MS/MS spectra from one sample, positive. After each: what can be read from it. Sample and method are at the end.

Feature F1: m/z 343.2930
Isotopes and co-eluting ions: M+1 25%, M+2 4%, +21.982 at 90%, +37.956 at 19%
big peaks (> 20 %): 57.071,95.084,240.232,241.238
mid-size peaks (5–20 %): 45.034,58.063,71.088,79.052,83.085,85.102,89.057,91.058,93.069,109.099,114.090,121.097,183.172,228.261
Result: Composition C19H39N2O3+; not identified further. Confidence 1.00. Retention 355 s. Collision energy 30.
Fragment ions: 45.034 C2H5O+; 83.085 C6H11+; 85.102 C6H13+; 93.069 C7H9+; 95.084 C7H11+; 121.097 C4H13N2O2+; 240.232 C15H30NO+

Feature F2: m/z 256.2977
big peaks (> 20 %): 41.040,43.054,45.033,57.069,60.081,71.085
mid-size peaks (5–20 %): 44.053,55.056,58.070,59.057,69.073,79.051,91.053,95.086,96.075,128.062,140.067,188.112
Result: Composition C17H38N+; not identified further. Likely class: Organonitrogen compounds. Confidence 0.98. Retention 359 s. Collision energy 30.
Fragment ions: 41.040 C3H5+; 43.054 C3H7+; 57.069 C4H9+; 60.081 C3H10N+; 71.085 C5H11+

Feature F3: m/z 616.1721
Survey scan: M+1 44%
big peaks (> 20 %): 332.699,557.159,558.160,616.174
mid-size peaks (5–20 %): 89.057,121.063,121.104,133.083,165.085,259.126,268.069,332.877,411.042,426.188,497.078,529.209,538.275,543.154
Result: Unassigned. Retention 360 s. Collision energy 30.

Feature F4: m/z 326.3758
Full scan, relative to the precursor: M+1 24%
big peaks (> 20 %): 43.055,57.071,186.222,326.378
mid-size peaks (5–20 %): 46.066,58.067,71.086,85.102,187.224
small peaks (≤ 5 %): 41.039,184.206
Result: Composition C22H48N+; not identified further. Confidence 1.00. Retention 392 s. Collision energy 30.
Fragment ions: 41.039 C3H5+; 43.055 C3H7+; 46.066 C2H8N+; 57.071 C4H9+; 71.086 C5H11+; 85.102 C6H13+; 184.206 C12H26N+; 186.222 C12H28N+; 326.378 C22H48N+ (precursor)

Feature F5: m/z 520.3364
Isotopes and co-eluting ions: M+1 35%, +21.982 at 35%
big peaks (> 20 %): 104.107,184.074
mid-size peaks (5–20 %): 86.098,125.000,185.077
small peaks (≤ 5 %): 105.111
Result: lysophosphatidylcholine; LPC 18:2; C26H50NO7P; [M+H]+. Double-bond position and branching are not determined. Retention 411 s. Collision energy 30.
Fragment ions: 86.098 C5H12N+; 104.107 C5H14NO+; 125.000 C2H6O4P+; 184.074 C5H15NO4P+

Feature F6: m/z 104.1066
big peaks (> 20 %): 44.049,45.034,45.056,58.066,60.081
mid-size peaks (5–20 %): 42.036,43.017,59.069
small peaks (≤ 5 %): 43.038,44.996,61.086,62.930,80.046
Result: [M]+, C5H14NO, C[N+](C)(C)CCO, Choline [level 2] Stereochemistry is not determined. Possibly an in-source product of F5. Retention 412 s. Collision energy 30.
Fragment ions: 43.017 C2H3O+; 44.049 C2H6N+; 45.034 C2H5O+; 58.066 C3H8N+ dimethyliminium; 60.081 C3H10N+ protonated trimethylamine

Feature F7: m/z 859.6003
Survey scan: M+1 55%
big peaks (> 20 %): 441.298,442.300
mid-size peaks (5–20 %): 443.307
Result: Composition C52H84NaO8+; not identified further. Likely class: Benzene and substituted derivatives. Confidence 0.99. Retention 414 s. Collision energy 30.

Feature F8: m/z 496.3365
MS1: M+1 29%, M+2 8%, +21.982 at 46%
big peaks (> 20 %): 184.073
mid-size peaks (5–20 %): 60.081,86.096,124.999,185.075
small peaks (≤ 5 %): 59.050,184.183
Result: Level 3: LPC 16:0 | C24H50NO7P | [M+H]+. Retention 420 s. Collision energy 30.
Fragment ions: 59.050 C3H7O+; 60.081 C3H10N+; 86.096 C5H12N+; 124.999 C2H6O4P+; 184.073 C5H15NO4P+

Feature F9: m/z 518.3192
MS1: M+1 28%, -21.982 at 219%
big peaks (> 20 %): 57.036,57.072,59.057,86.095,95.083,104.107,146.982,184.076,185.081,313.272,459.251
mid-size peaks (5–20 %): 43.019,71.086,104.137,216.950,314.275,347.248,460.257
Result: Composition C24H50NNaO7P+; not identified further. Confidence 0.97. Retention 421 s. Collision energy 30.
Fragment ions: 43.019 C2H3O+; 71.086 C5H11+; 104.107 C5H14NO+; 146.982 C2H5NaO4P+; 184.076 C12H10NO+; 313.272 C19H37O3+; 459.251 C21H41NaO7P+

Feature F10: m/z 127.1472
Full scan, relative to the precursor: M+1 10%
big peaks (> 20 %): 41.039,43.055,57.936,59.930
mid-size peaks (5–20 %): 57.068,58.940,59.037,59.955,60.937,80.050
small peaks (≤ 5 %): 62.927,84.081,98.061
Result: Composition C9H19+; not identified further. Confidence 0.97. Retention 445 s. Collision energy 30.
Fragment ions: 41.039 C3H5+; 43.055 C3H7+

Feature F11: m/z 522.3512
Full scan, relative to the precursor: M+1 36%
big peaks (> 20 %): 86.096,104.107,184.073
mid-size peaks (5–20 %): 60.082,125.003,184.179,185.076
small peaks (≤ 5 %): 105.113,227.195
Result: Fragments are those of a lysophosphatidylcholine. Mass fits LPC 18:1, C26H52NO7P, as [M+H]+. Retention 447 s. Collision energy 30.
Fragment ions: 86.096 C5H12N+; 104.107 C5H14NO+; 184.073 C5H15NO4P+

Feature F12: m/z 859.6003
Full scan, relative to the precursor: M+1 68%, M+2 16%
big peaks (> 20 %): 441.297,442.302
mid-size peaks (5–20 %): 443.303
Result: Composition C52H84NaO8+; not identified further. Likely class: Benzene and substituted derivatives. Confidence 0.99. Retention 449 s. Collision energy 30.

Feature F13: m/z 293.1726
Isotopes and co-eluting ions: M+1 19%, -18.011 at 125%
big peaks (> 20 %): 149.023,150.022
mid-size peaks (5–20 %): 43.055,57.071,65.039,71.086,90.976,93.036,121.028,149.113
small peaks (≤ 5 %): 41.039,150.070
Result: Ion C17H25O4+, likely [M+H]+ of C17H24O4; structure open. Likely class: Benzene and substituted derivatives. Confidence 0.96. Retention 471 s. Collision energy 30.
Fragment ions: 41.039 C3H5+; 43.055 C3H7+; 57.071 C4H9+; 65.039 C5H5+; 71.086 C5H11+; 121.028 C7H5O2+; 149.023 C8H5O3+
Chance of each structure for C17H24O4 [M+H]+: 2-nonoxycarbonylbenzoic acid, CCCCCCCCCOC(=O)c1ccccc1C(=O)O, p=0.07; monoisononyl phthalate, CC(C)CCCCCCOC(=O)c1ccccc1C(=O)O, p=0.05; none of these, p=0.88

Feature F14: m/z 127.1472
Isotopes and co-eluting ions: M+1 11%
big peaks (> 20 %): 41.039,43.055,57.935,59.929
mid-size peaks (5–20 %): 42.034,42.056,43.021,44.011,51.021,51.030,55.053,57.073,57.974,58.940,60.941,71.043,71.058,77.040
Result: Composition C9H19+; not identified further. Confidence 0.97. Retention 478 s. Collision energy 30.
Fragment ions: 41.039 C3H5+; 43.055 C3H7+; 55.053 C4H7+

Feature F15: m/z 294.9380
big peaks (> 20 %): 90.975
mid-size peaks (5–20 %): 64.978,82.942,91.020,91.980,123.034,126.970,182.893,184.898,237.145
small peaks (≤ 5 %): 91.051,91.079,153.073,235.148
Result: No annotation. Retention 494 s. Collision energy 30.

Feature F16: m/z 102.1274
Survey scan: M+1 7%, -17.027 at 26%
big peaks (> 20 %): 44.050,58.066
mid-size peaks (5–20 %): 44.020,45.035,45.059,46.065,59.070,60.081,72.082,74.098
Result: Ion C6H16N+, likely [M+H]+ of C6H15N; structure open. Likely class: Organonitrogen compounds. Confidence 0.91. Retention 511 s. Collision energy 30.
Fragment ions: 44.050 C2H6N+; 46.065 C2H8N+; 58.066 C3H8N+; 60.081 C3H10N+; 72.082 C4H10N+; 74.098 C4H12N+
Chance of each structure for C6H15N [M+H]+: Triethylamine, CCN(CC)CC, p=0.37; none of these, p=0.63

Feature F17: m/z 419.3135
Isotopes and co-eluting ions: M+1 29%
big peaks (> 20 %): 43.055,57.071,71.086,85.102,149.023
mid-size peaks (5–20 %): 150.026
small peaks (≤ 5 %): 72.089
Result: Bis(3,5,5-trimethylhexyl) phthalate, C26H42O4, [M+H]+, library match (level 2). SMILES CC(CCOC(=O)c1ccccc1C(=O)OCCC(C)CC(C)(C)C)CC(C)(C)C No standard was run, so an isomer is possible. Retention 515 s. Collision energy 30.
Fragment ions: 43.055 C3H7+; 57.071 C4H9+; 71.086 C5H11+; 85.102 C6H13+; 149.023 C8H5O3+

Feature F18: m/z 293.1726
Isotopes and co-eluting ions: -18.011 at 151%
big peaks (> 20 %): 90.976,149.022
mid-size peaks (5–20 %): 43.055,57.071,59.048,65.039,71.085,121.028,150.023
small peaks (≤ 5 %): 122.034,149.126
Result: Ion C17H25O4+, likely [M+H]+ of C17H24O4; structure open. Likely class: Benzene and substituted derivatives. Confidence 0.97. Retention 520 s. Collision energy 30.
Fragment ions: 43.055 C3H7+; 57.071 C4H9+; 59.048 C3H7O+; 65.039 C5H5+; 71.085 C5H11+; 121.028 C7H5O2+; 149.022 C8H5O3+
Chance of each structure for C17H24O4 [M+H]+: 2-nonoxycarbonylbenzoic acid, CCCCCCCCCOC(=O)c1ccccc1C(=O)O, p=0.07; monoisononyl phthalate, CC(C)CCCCCCOC(=O)c1ccccc1C(=O)O, p=0.05; none of these, p=0.88

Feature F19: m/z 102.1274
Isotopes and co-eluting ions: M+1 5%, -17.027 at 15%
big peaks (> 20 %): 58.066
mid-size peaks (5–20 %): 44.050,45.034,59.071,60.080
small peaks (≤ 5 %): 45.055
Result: Ion C6H16N+, likely [M+H]+ of C6H15N; structure open. Likely class: Organonitrogen compounds. Confidence 0.92. Retention 542 s. Collision energy 30.
Fragment ions: 44.050 C2H6N+; 58.066 C3H8N+; 60.080 C3H10N+
Chance of each structure for C6H15N [M+H]+: Triethylamine, CCN(CC)CC, p=0.38; none of these, p=0.62

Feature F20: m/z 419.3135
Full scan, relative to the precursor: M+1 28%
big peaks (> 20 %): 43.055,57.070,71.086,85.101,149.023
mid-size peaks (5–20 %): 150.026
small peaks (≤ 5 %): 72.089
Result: Level 2: Bis(3,5,5-trimethylhexyl) phthalate | C26H42O4 | [M+H]+ | C(=O)(OCCC(C)CC(C)(C)C)c1ccccc1C(=O)OCCC(C)CC(C)(C)C A positional isomer or stereoisomer could give the same spectrum. Retention 547 s. Collision energy 30.
Fragment ions: 43.055 C3H7+; 57.070 C4H9+; 71.086 C5H11+; 85.101 C6H13+; 149.023 C8H5O3+

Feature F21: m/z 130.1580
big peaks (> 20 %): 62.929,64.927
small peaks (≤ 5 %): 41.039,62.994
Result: Unknown. Retention 554 s. Collision energy 30.

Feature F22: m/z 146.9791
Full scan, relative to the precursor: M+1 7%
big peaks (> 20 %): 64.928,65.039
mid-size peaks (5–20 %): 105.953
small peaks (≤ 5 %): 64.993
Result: Unassigned. Retention 569 s. Collision energy 30.

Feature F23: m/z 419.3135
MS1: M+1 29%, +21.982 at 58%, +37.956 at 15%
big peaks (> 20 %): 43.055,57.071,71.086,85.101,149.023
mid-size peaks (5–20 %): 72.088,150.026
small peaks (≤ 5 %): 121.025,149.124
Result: Ion C26H43O4+, likely [M+H]+ of C26H42O4; structure open. Confidence 0.99. Retention 581 s. Collision energy 30.
Fragment ions: 43.055 C3H7+; 57.071 C4H9+; 71.086 C5H11+; 85.101 C6H13+; 149.023 C8H5O3+
Chance of each structure for C26H42O4 [M+H]+: Diisononyl phthalate, CC(C)CCCCCCOC(=O)c1ccccc1C(=O)OCCCCCCC(C)C, p=0.30; Bis(3,5,5-trimethylhexyl) phthalate, CC(CCOC(=O)c1ccccc1C(=O)OCCC(C)CC(C)(C)C)CC(C)(C)C, p=0.08; none of these, p=0.62

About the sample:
MS platform: Agilent 6530 QTOF
Study design: Male mice were fed a low-fat diet, a high-fat diet, or a high-fat diet followed by reversal to low-fat diet. Serum metabolomes and lipidomes were profiled to test whether obesity and weight loss cause reversible metabolic changes.
Method: metabolomics, positive mode, reversed phase C18, Agilent 6530 QTOF
Run type: pooled QC
Run details: material: Blood (serum); chromatography: Reversed phase; Agilent ZORBAX Eclipse Plus C18 (50 x 2.1mm,1.8um)
Title: A multi-omic census reveals obesity-associated microRNA miR-let-7 as novel instigator of adipose mitochondrial dysfunction and of intergenerational metabolic decline.
